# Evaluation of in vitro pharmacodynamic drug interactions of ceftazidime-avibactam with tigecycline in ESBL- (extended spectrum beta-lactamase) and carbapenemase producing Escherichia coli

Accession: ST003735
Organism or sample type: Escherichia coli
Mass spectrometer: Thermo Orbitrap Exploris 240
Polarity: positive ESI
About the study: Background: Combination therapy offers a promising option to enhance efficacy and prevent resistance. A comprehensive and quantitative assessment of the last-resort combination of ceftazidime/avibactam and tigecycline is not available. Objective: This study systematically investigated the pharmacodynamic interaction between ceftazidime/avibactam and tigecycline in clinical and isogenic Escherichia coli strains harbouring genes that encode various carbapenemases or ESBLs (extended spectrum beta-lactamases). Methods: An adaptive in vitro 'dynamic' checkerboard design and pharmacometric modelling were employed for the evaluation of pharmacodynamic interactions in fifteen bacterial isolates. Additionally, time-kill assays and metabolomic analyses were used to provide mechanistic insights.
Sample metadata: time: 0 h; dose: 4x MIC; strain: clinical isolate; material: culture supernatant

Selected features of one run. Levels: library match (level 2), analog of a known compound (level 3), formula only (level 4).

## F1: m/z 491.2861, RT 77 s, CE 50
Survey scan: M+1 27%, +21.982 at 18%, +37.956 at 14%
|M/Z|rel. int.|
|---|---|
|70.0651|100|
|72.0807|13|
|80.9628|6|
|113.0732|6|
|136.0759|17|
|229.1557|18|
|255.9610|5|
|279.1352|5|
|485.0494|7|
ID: C25H39N4O6+; most likely C25H38N4O6 as [M+H]+. No structure assigned.
Possible structures for C25H38N4O6 [M+H]+ (probability): tyrosyl-l-valyl-l-prolyl-l-leucine, CC(C)CC(NC(=O)C1CCCN1C(=O)C(NC(=O)C(N)Cc1ccc(O)cc1)C(C)C)C(=O)O 0.21; CCC(C)C(NC(=O)C1CCCN1C(=O)C(NC(=O)C(N)Cc1ccc(O)cc1)C(C)C)C(=O)O (in silico) 0.04; other 0.75
Peaks: 70.0651: C4H8N+; 72.0807: C4H10N+; 136.0759: C8H10NO+

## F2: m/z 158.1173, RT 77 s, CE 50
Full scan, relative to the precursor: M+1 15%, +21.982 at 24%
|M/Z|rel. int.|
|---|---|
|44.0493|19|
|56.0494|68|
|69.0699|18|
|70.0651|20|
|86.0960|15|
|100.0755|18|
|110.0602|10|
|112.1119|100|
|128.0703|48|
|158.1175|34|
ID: The ion is C8H16NO2+. Class: Carboxylic acids and derivatives.
Peaks: 44.0493: C2H6N+; 56.0494: C3H6N+; 69.0699: C5H9+; 70.0651: C4H8N+; 86.0960: C5H12N+; 100.0755: C5H10NO+; 110.0602: C6H8NO+; 112.1119: C7H14N+; 128.0703: C6H10NO2+; 158.1175: C8H16NO2+ (precursor)

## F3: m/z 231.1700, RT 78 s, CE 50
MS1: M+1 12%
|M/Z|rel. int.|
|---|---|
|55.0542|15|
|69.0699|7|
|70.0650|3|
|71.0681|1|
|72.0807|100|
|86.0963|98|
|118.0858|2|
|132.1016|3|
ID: C11H22N2O3, seen as [M+H]+. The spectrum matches ValylIsoleucine, C(N)(C(=O)NC(C(=O)O)C(C)CC)C(C)C (MSI level 2). Could also be Leucylvaline (CC(C)CC(N)C(=O)NC(C(=O)O)C(C)C). Compound class: Organic acids and derivatives / Carboxylic acids and derivatives.
Peaks: 55.0542: C4H7+; 70.0650: C4H8N+; 72.0807: C4H10N+; 86.0963: C5H12N+; 132.1016: C6H14NO2+

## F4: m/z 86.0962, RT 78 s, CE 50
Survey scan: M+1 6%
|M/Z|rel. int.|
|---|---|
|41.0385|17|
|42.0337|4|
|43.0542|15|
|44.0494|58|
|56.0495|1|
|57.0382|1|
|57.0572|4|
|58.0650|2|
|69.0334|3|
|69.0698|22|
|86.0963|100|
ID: The ion is C5H12N+.
Peaks: 41.0385: C3H5+; 42.0337: C2H4N+; 43.0542: C3H7+; 44.0494: C2H6N+; 69.0698: C5H9+; 86.0963: C5H12N+ (precursor)

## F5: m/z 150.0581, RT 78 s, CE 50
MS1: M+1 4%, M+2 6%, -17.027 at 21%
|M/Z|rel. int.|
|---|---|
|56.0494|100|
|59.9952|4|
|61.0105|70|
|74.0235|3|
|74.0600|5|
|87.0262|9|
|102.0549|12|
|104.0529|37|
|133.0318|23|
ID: Level 2: Methionine | C5H11NO2S | [M+H]+ | CSCCC(N)C(=O)O. (Organic acids and derivatives > Carboxylic acids and derivatives).
Peaks: 56.0494: C3H6N+; 61.0105: C2H5S+; 74.0235: C2H4NO2+; 74.0600: C3H8NO+; 87.0262: C4H7S+; 102.0549: C4H8NO2+; 104.0529: C4H10NS+; 133.0318: C5H9O2S+

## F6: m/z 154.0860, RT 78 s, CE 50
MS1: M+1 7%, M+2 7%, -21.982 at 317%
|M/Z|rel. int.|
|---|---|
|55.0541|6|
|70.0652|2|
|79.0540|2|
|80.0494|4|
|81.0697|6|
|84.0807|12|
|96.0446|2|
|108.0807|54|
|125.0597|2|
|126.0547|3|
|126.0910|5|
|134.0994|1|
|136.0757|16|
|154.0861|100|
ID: The ion is C8H12NO2+.
Possible structures for C8H11NO2 [M+H]+ (probability): 3-pyrrolidin-1-yl-2H-furan-5-one, O=C1C=C(N2CCCC2)CO1 0.13; other 0.87
Peaks: 55.0541: C4H7+; 70.0652: C4H8N+; 79.0540: C6H7+; 80.0494: C5H6N+; 81.0697: C6H9+; 84.0807: C5H10N+; 108.0807: C7H10N+; 126.0547: C6H8NO2+; 126.0910: C7H12NO+; 136.0757: C8H10NO+; 154.0861: C8H12NO2+ (precursor)

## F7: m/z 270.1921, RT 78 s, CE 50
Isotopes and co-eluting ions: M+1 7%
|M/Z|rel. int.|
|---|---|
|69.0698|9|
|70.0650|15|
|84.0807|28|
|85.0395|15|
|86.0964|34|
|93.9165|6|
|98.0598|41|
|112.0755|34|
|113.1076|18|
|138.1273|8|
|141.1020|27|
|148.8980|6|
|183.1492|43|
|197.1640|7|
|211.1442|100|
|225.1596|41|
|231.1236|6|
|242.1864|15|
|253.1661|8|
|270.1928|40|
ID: C12H24N5O2+; most likely C12H23N5O2 as [M+H]+. No structure assigned. Class: Carboxylic acids and derivatives.
Possible structures for C12H23N5O2 [M+H]+ (probability): cyclo(L-Leu-Arg), CC(C)CC1NC(=O)C(CCCNC(=N)N)NC1=O 0.19; CCC(C)C1NC(=O)C(CCCNC(=N)N)NC1=O (in silico) 0.03; other 0.78
Peaks: 69.0698: C5H9+; 70.0650: C4H8N+; 84.0807: C5H10N+; 85.0395: C3H5N2O+; 86.0964: C5H12N+; 98.0598: C5H8NO+; 112.0755: C6H10NO+; 113.1076: C6H13N2+; 138.1273: C9H16N+; 141.1020: C7H13N2O+; 183.1492: C10H19N2O+; 197.1640: C11H21N2O+; 211.1442: C11H19N2O2+; 253.1661: C12H21N4O2+; 270.1928: C12H24N5O2+ (precursor)

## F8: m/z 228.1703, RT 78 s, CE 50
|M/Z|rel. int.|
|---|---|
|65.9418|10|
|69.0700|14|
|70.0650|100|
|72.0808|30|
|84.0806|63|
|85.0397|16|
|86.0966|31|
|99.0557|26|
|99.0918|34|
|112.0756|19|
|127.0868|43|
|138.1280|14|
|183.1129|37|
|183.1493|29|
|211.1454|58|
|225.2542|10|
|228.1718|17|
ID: The ion is C11H22N3O2+.
Peaks: 69.0700: C5H9+; 70.0650: C4H8N+; 72.0808: C4H10N+; 84.0806: C5H10N+; 85.0397: C3H5N2O+; 86.0966: C5H12N+; 99.0557: C4H7N2O+; 99.0918: C5H11N2+; 112.0756: C6H10NO+; 127.0868: C6H11N2O+; 138.1280: C9H16N+; 183.1129: C9H15N2O2+; 183.1493: C10H19N2O+; 228.1718: C11H22N3O2+ (precursor)
